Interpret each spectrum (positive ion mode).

{"id": "F1", "precursor_mz": 316.2120, "charge": "1+", "x": [81.0702, 84.0810, 95.0856, 102.0915, 115.0392, 123.1170, 128.1070, 133.0498, 184.1700, 316.2127], "relInt": [6, 5, 1, 100, 4, 23, 4, 2, 3, 56], "ann": ["C6H9+", "C5H10N+", "", "C5H12NO+", "", "C9H15+", "", "", "", "C16H30NO5+ (precursor)"]}
Interpretation: Likely formula C16H29NO5 ([M+H]+, ion C16H30NO5+). Likely class: Fatty Acyls. RT 198 s.
Candidates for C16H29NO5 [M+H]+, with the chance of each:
- COC(=O)CCC(=O)OCCN1C(C)(C)CC(O)CC1(C)C, p=0.11
- CC1(C)CC(OC(=O)CCCC(=O)O)CC(C)(C)N1CCO (in silico), p=0.03
- COC(=O)CCC(=O)OC1CC(C)(C)N(CCO)C(C)(C)C1 (in silico), p=0.03
- other, p=0.83

{"id": "F2", "precursor_mz": 278.1233, "charge": "1+", "x": [87.0442, 93.0699, 98.0600, 103.0391, 115.0215, 122.0714, 130.0863, 136.0619, 148.0970, 157.0434, 158.0815, 164.0280, 164.0933, 186.0762, 204.0870, 213.9234, 217.0546, 219.0700, 227.1169, 233.0853, 260.0962, 261.0804], "relInt": [2, 3, 3, 1, 1, 2, 2, 1, 2, 11, 100, 2, 1, 1, 8, 1, 1, 1, 1, 1, 2, 4], "ann": ["", "", "", "", "", "", "", "", "", "", "C7H12NO3+", "", "", "", "C8H14NO5+ (C3H6O2 lost)", "", "", "", "", "", "", ""]}
Interpretation: Likely formula C11H19NO7 ([M+H]+, ion C11H20NO7+). RT 148 s.

{"id": "F3", "precursor_mz": 245.1497, "charge": "1+", "x": [83.0494, 86.0602, 100.0759, 101.0598, 111.0442, 114.0920, 118.0862, 120.0808, 128.0708, 150.0916, 152.1073, 165.0889, 168.1022, 178.0865, 181.0863, 195.0991, 196.0970, 199.1119, 200.1283, 227.0824, 228.1234, 245.1526], "relInt": [3, 64, 12, 25, 10, 3, 6, 4, 16, 53, 15, 5, 5, 100, 3, 1, 32, 2, 16, 5, 57, 13], "ann": ["", "C4H8NO+", "C5H10NO+", "C5H9O2+", "C6H7O2+", "", "C5H12NO2+", "C8H10N+", "C6H10NO2+", "C9H12NO+ (C2H9NO3 lost)", "C9H14NO+ (C2H7NO3 lost)", "", "C9H14NO2+ (C2H7NO2 lost)", "C10H12NO2+ (CH9NO2 lost)", "", "", "C10H14NO3+ (CH7NO lost)", "", "C10H18NO3+ (CH3NO lost)", "", "C11H18NO4+ (NH3 lost)", "C11H21N2O4+ (precursor)"]}
Interpretation: The ion is C11H21N2O4+. RT 160 s.

{"id": "F4", "precursor_mz": 270.1311, "charge": "1+", "x": [89.0598, 103.0754, 107.0706, 133.0860, 147.1015, 151.0967, 177.1123, 183.0630, 195.1229, 208.0952, 220.0950, 252.0884, 252.1204, 253.1646, 270.1311], "relInt": [21, 1, 2, 10, 1, 2, 3, 1, 11, 1, 2, 1, 2, 9, 100], "ann": ["C4H9O2+", "", "C4H11O3+", "C6H13O3+", "", "C6H15O4+", "C8H17O4+ (C3H4NNaO lost)", "C7H12NaO4+ (C4H9NO lost)", "C8H19O5+ (C3H2NNa lost)", "", "", "", "C11H19NNaO4+ (H2O lost)", "", "C11H21NNaO5+ (precursor)"]}
Interpretation: Likely formula C11H21NO5 ([M+Na]+, ion C11H21NNaO5+). This ion alone may not settle the call. RT 177 s.

{"id": "F5", "precursor_mz": 298.2220, "charge": "1+", "x": [87.0442, 89.0598, 103.0389, 103.0755, 107.0703, 131.0706, 133.0861, 147.1018, 151.0965, 177.1125, 189.0914, 191.1281, 192.0651, 195.1236, 234.0770, 234.1129, 252.1242, 253.1646, 262.1086, 280.0843, 280.1212, 280.1908], "relInt": [17, 100, 5, 7, 3, 2, 56, 14, 19, 14, 2, 3, 2, 5, 2, 2, 5, 89, 2, 3, 7, 2], "ann": ["C4H7O2+", "C4H9O2+", "C4H7O3+", "C5H11O2+", "", "", "C6H13O3+", "C7H15O3+", "C6H15O4+", "", "", "", "", "C8H19O5+", "", "", "", "C11H25O6+ (C2H7N lost)", "", "", "", ""]}
Interpretation: Likely formula C13H28O6 ([M+NH4]+, ion C13H32NO6+). Likely class: Organooxygen compounds. RT 182 s.

{"id": "F6", "precursor_mz": 210.1703, "charge": "1+", "x": [99.0805, 100.0753, 117.0543, 117.0911, 135.1017, 136.0760, 150.0652, 150.0916, 151.0758, 164.1070, 168.0774, 168.1019, 175.1331, 178.0501, 178.0867, 186.9655, 187.0441, 192.1018, 192.1391, 193.1438], "relInt": [4, 2, 3, 100, 2, 1, 1, 5, 2, 2, 1, 1, 8, 1, 6, 1, 1, 24, 1, 38], "ann": ["C6H11O+", "", "", "C6H13O2+ (C3H11NO2 lost)", "", "", "", "", "", "", "", "", "C9H19O3+ (H2O + NH3 lost)", "", "", "", "", "", "", "C9H21O4+ (NH3 lost)"]}
Interpretation: Likely formula C9H20O4 ([M+NH4]+, ion C9H24NO4+). RT 203 s.
Candidates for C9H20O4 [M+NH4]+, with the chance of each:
- 1-[2-(2-hydroxypropoxy)propoxy]propan-2-ol, CC(O)COCC(C)OCC(C)O, p=0.12
- 3-[3-(3-hydroxypropoxy)propoxy]propan-1-ol, OCCCOCCCOCCCO, p=0.08
- other, p=0.80

{"id": "F7", "precursor_mz": 193.1436, "charge": "1+", "x": [75.0445, 81.0701, 91.0545, 97.0650, 99.0804, 100.0758, 105.0702, 109.0650, 115.0757, 117.0911, 119.0857, 133.0653, 133.1015, 135.0807, 147.0553, 147.0807, 151.0760, 165.0916, 175.0757, 175.1334, 178.0872, 193.1431], "relInt": [3, 2, 2, 2, 10, 2, 4, 2, 2, 100, 4, 3, 4, 3, 2, 5, 3, 3, 4, 2, 2, 3], "ann": ["", "", "", "", "C6H11O+ (C3H10O3 lost)", "", "", "", "", "C6H13O2+ (C3H8O2 lost)", "", "", "", "", "", "", "", "", "", "", "", "C9H21O4+ (precursor)"]}
Interpretation: Likely formula C9H20O4 ([M+H]+, ion C9H21O4+). RT 206 s.

{"id": "F8", "precursor_mz": 357.2867, "charge": "1+", "x": [96.0812, 100.1122, 109.0647, 114.0915, 122.0716, 123.0797, 128.0702, 209.1651, 224.1285, 227.1761, 233.0817, 241.1548, 253.1116, 257.0808, 281.1070, 314.0870, 321.0620, 321.0964, 322.2480, 339.2776, 340.2618, 357.2867], "relInt": [1, 28, 1, 23, 3, 2, 1, 11, 4, 6, 2, 5, 2, 1, 5, 1, 1, 3, 1, 1, 1, 100], "ann": ["C6H10N+", "C6H14N+", "C7H9O+", "C6H12NO+", "C6H8N3+", "C8H11O+", "C6H10NO2+", "C12H21N2O+", "", "C12H23N2O2+", "", "C12H21N2O3+", "", "", "", "", "", "", "C18H32N3O2+ (H2O + NH3 lost)", "", "", "C18H37N4O3+ (precursor)"]}
Interpretation: Likely formula C18H36N4O3 ([M+H]+, ion C18H37N4O3+). RT 157 s.

{"id": "F9", "precursor_mz": 260.0950, "charge": "1+", "x": [76.0218, 77.0387, 79.0544, 88.0394, 91.0543, 93.0699, 95.0491, 95.0855, 103.0542, 105.0005, 111.0804, 121.0648, 122.0270, 139.0753, 151.0576, 242.0845, 243.0685, 260.0945], "relInt": [1, 1, 5, 7, 19, 100, 7, 8, 7, 1, 7, 34, 2, 9, 1, 4, 8, 1], "ann": ["", "", "C6H7+", "C3H6NO2+", "C7H7+", "C7H9+", "C6H7O+", "C7H11+", "C8H7+", "", "C7H11O+", "C8H9O+", "", "C8H11O2+", "", "C11H16NO3S+ (H2O lost)", "C11H15O4S+ (NH3 lost)", "C11H18NO4S+ (precursor)"]}
Interpretation: The ion is C11H18NO4S+. Likely class: Carboxylic acids and derivatives. RT 195 s.

{"id": "F10", "precursor_mz": 306.1365, "charge": "1+", "x": [79.0545, 81.0701, 85.0650, 88.0395, 93.0700, 95.0856, 99.0805, 105.0701, 107.0491, 107.0856, 121.1013, 122.0272, 131.0857, 139.1120, 149.0963, 167.1069, 185.1179, 199.0785, 270.1163, 288.1259, 289.1112, 306.1379], "relInt": [30, 45, 16, 51, 50, 10, 24, 8, 7, 47, 100, 9, 34, 15, 79, 28, 14, 9, 12, 12, 8, 32], "ann": ["C6H7+", "C6H9+", "C5H9O+", "C3H6NO2+", "C7H9+", "C7H11+", "C6H11O+", "C8H9+", "C7H7O+", "C8H11+", "C9H13+", "C3H8NO2S+", "C10H11+", "C9H15O+", "C10H13O+", "C10H15O2+", "C10H17O3+", "C10H15O2S+", "C13H20NO3S+ (2 H2O lost)", "C13H22NO4S+ (H2O lost)", "C13H21O5S+ (NH3 lost)", "C13H24NO5S+ (precursor)"]}
Interpretation: Likely formula C13H23NO5S ([M+H]+, ion C13H24NO5S+). RT 187 s.

{"id": "F11", "precursor_mz": 242.0847, "charge": "1+", "x": [76.0218, 77.0389, 79.0545, 88.0395, 91.0544, 93.0700, 95.0492, 103.0544, 105.0450, 121.0649, 122.0270, 128.0708, 168.0660, 182.0812, 196.0791, 210.0764, 224.0924, 242.0850], "relInt": [2, 1, 14, 12, 47, 100, 18, 20, 2, 53, 4, 1, 1, 4, 1, 1, 2, 2], "ann": ["", "", "C6H7+", "C3H6NO2+", "C7H7+", "C7H9+", "C6H7O+", "C8H7+", "", "C8H9O+", "C3H8NO2S+", "", "", "C9H12NO3+ (C2H4S lost)", "", "", "", "C11H16NO3S+ (precursor)"]}
Interpretation: Likely formula C11H15NO3S ([M+H]+, ion C11H16NO3S+). Likely class: Carboxylic acids and derivatives. RT 195 s.

{"id": "F12", "precursor_mz": 297.1904, "charge": "1+", "x": [87.0444, 89.0599, 93.0702, 103.0755, 105.0700, 107.0704, 122.0715, 123.0798, 133.0861, 151.0965, 161.0962, 163.0754, 173.0960, 177.1131, 191.0701, 195.1229, 205.0856, 233.0818, 233.1180, 239.1492, 279.1317, 297.1919], "relInt": [5, 100, 1, 4, 1, 3, 2, 1, 55, 3, 1, 3, 3, 6, 1, 4, 3, 3, 3, 12, 2, 8], "ann": ["C4H7O2+", "C4H9O2+", "", "C5H11O2+", "", "", "", "", "C6H13O3+", "", "", "", "", "C8H17O4+", "", "C8H19O5+", "", "", "", "C10H23O6+ (C3H6O lost)", "", "C13H29O7+ (precursor)"]}
Interpretation: Likely formula C13H28O7 ([M+H]+, ion C13H29O7+). RT 205 s.

{"id": "F13", "precursor_mz": 223.1080, "charge": "1+", "x": [87.0442, 88.0395, 89.0598, 94.0653, 102.0549, 103.0754, 107.0704, 113.0234, 117.0913, 118.0652, 136.0759, 146.0603, 147.1016, 149.0235, 149.0964, 163.1120, 165.1126, 174.0551, 177.0908, 195.1497, 206.0811, 223.1111], "relInt": [4, 4, 100, 9, 8, 19, 15, 18, 6, 9, 29, 16, 10, 7, 6, 6, 7, 12, 13, 5, 9, 6], "ann": ["C4H7O2+", "C3H6NO2+", "", "C6H8N+", "C4H8NO2+", "C5H11O2+", "C4H11O3+", "C5H5O3+", "", "C8H8N+", "C8H10NO+ (C3H5NO2 lost)", "C9H8NO+ (C2H7NO2 lost)", "", "C8H5O3+ (C3H10N2 lost)", "C10H13O+ (CH2N2O2 lost)", "", "", "C10H8NO2+ (CH7NO lost)", "", "", "C11H12NO3+ (NH3 lost)", ""]}
Interpretation: Best ion formula, uncertain: C11H15N2O3+. This ion alone may not settle the call. RT 187 s.

{"id": "F14", "precursor_mz": 253.1646, "charge": "1+", "x": [87.0441, 89.0598, 103.0753, 107.0704, 133.0861, 147.1015, 151.0967, 177.1124, 195.1230, 235.1071, 253.1635], "relInt": [2, 100, 3, 7, 37, 1, 7, 6, 24, 1, 5], "ann": ["C4H7O2+", "C4H9O2+", "C5H11O2+", "C4H11O3+", "C6H13O3+", "C7H15O3+", "C6H15O4+", "C8H17O4+ (C3H8O2 lost)", "C8H19O5+ (C3H6O lost)", "", "C11H25O6+ (precursor)"]}
Interpretation: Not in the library, but it fragments like Tetraethyleneglycol monobutyl ether (CCCCOCCOCCOCCOCCO) offset by +1.9793 = +O -CH2. (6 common, 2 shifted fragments) So [M+H]+ of C11H24O6. Treat the relationship as a lead only. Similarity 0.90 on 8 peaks. RT 179 s.

{"id": "F15", "precursor_mz": 216.1234, "charge": "1+", "x": [83.0495, 84.0446, 88.0759, 95.0856, 109.0652, 110.0683, 111.0444, 113.0601, 124.0757, 128.0707, 138.0912, 139.0756, 142.0868, 156.1023, 166.0869, 170.1176, 173.0808, 181.0856, 184.0607, 184.0972, 198.1128, 216.1236], "relInt": [4, 4, 68, 3, 3, 3, 5, 3, 4, 3, 4, 4, 4, 4, 4, 3, 19, 4, 4, 10, 31, 100], "ann": ["C5H7O+", "C4H6NO+", "C4H10NO+", "C7H11+", "", "", "C6H7O2+", "C6H9O2+", "C7H10NO+ (C3H8O3 lost)", "C6H10NO2+ (C4H8O2 lost)", "C8H12NO+ (C2H6O3 lost)", "C8H11O2+ (C2H7NO2 lost)", "C7H12NO2+ (C3H6O2 lost)", "C8H14NO2+ (C2H4O2 lost)", "C9H12NO2+ (CH6O2 lost)", "C9H16NO2+ (CH2O2 lost)", "C8H13O4+ (C2H5N lost)", "C10H13O3+ (H2O + NH3 lost)", "", "C9H14NO3+ (CH4O lost)", "C10H16NO3+ (H2O lost)", "C10H18NO4+ (precursor)"]}
Interpretation: The ion is C10H18NO4+. RT 182 s.

{"id": "F16", "precursor_mz": 266.1752, "charge": "1+", "x": [88.0758, 91.0544, 122.0714, 124.0829, 128.1065, 131.0705, 136.0738, 136.1119, 156.1015, 158.1175, 174.1131, 176.1070, 178.0860, 204.1018, 220.0972, 230.1190, 234.0758, 238.1210, 248.0917, 248.1284, 248.1660, 266.1751], "relInt": [3, 38, 1, 1, 1, 3, 1, 4, 1, 1, 12, 1, 1, 1, 2, 1, 3, 1, 4, 4, 1, 100], "ann": ["C4H10NO+", "C7H7+", "", "", "", "C6H11O3+", "", "C9H14N+", "", "", "C8H16NO3+ (C7H8 lost)", "", "", "", "", "", "", "", "", "", "", "C15H24NO3+ (precursor)"]}
Interpretation: The ion is C15H24NO3+. RT 154 s.

{"id": "F17", "precursor_mz": 298.1500, "charge": "1+", "x": [87.0441, 89.0598, 90.0631, 103.0391, 103.0754, 113.0597, 117.0548, 133.0861, 147.0652, 161.0809, 179.0913, 221.1032, 223.1180, 235.1175, 280.1185, 280.1875, 281.1228], "relInt": [2, 3, 1, 15, 19, 2, 100, 1, 1, 5, 1, 2, 9, 4, 1, 2, 4], "ann": ["", "", "", "C4H7O3+", "C5H11O2+", "", "C5H9O3+", "", "", "C7H13O4+", "", "", "C9H19O6+ (C2H5NO2 lost)", "C10H19O6+ (CH5NO2 lost)", "", "", "C11H21O8+ (NH3 lost)"]}
Interpretation: The ion is C11H24NO8+. RT 206 s.

{"id": "F18", "precursor_mz": 267.1437, "charge": "1+", "x": [87.0444, 89.0599, 103.0391, 105.0699, 117.0548, 121.0862, 123.0803, 131.0706, 133.0861, 133.1011, 161.0599, 161.0812, 161.0963, 162.0552, 168.0638, 175.0757, 175.1117, 231.1493, 235.1082, 249.1255, 267.1405], "relInt": [4, 22, 3, 2, 100, 2, 1, 2, 11, 2, 2, 3, 2, 2, 1, 1, 2, 3, 2, 2, 6], "ann": ["", "C4H9O2+", "", "", "C5H9O3+", "", "", "", "C6H13O3+", "", "", "", "", "", "", "", "", "", "", "", ""]}
Interpretation: Likely formula C11H22O7 ([M+H]+, ion C11H23O7+). Likely class: Carboxylic acids and derivatives. RT 198 s.
Candidates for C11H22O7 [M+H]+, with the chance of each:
- COC(=O)COCCOCCOCCOCCO, p=0.37
- other, p=0.63

{"id": "F19", "precursor_mz": 429.3078, "charge": "1+", "x": [83.0857, 100.1122, 117.1387, 122.0713, 139.0871, 142.1228, 159.1498, 209.1652, 210.1492, 227.1761, 228.1597, 269.1857, 343.3083, 367.3071, 385.3181, 429.3062], "relInt": [3, 50, 2, 2, 1, 24, 5, 18, 6, 6, 3, 7, 4, 6, 100, 4], "ann": ["", "C6H14N+", "", "", "", "C8H16NO+", "C8H19N2O+", "C12H21N2O+", "C12H20NO2+", "C12H23N2O2+", "", "C14H25N2O3+", "", "C20H39N4O2+ (CH2O3 lost)", "C20H41N4O3+ (CO2 lost)", "C21H41N4O5+ (precursor)"]}
Interpretation: Likely formula C21H40N4O5 ([M+H]+, ion C21H41N4O5+). Likely class: Fatty Acyls. RT 199 s.

{"id": "F20", "precursor_mz": 224.1648, "charge": "1+", "x": [91.0543, 105.0700, 135.0806, 137.0793, 155.9750, 165.0913, 177.9567, 178.0867, 178.1228, 192.0657, 200.9728, 206.0814, 206.1180, 224.1649], "relInt": [17, 51, 1, 1, 3, 100, 2, 1, 1, 2, 2, 1, 3, 76], "ann": ["C7H7+", "C8H9+", "", "", "", "C10H13O2+ (C3H9N lost)", "", "", "", "", "", "", "", "C13H22NO2+ (precursor)"]}
Interpretation: The ion is C13H22NO2+. RT 174 s.

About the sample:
Species: Pseudo-nitzschia delicatissima
Acquired on: Q-Exactive
Extract: unfiltered
Material: culture dissolved organic matter
Dataset: Pseudonitzschia Metabolomes
Tags: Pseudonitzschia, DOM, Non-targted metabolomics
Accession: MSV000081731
